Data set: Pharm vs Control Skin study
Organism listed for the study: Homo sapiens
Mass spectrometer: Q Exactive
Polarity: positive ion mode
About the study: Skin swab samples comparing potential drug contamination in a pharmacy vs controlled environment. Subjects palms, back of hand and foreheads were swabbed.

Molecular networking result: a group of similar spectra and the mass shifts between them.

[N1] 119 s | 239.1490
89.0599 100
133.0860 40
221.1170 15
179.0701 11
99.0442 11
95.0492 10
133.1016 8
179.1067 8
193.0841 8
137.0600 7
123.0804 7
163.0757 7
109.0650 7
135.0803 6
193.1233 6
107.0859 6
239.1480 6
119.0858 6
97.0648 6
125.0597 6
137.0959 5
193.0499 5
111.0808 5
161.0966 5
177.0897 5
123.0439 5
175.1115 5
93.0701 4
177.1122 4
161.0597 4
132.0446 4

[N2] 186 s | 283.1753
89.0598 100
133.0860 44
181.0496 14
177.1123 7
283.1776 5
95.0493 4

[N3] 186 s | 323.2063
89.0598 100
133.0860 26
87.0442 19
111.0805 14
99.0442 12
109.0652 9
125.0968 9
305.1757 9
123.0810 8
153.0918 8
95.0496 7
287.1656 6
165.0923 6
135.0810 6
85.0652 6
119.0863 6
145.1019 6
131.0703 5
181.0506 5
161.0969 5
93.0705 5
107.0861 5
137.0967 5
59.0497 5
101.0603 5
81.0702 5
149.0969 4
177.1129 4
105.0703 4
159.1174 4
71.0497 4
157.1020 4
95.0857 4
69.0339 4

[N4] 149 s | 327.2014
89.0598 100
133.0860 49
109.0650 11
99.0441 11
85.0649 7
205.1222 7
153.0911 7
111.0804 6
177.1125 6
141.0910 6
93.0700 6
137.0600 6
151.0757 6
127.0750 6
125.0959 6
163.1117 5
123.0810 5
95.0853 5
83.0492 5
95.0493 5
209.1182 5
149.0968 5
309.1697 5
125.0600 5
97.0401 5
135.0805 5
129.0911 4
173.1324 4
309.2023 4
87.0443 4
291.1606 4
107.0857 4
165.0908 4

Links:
N4 - N2: 44.0260 (+C2H4O)
N3 - N2: 40.0310 (+C3H4)
N2 - N1: 44.0263 (+C2H4O)

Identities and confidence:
N2: Formula C12H26O7, ion [M+H]+. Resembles Hexaethylene glycol (OCCOCCOCCOCCOCCOCCO) but not peak for peak; possibly an isomer.
N4: Propagated from N2 (+C2H4O): C14H30O8 as [M+H]+.
N3: Ion formula C15H31O7+; adduct and structure open. This ion alone may not settle the call. Confidence 0.91.
N1: Propagated from N2 (-C2H4O): C10H22O6 as [M+H]+.
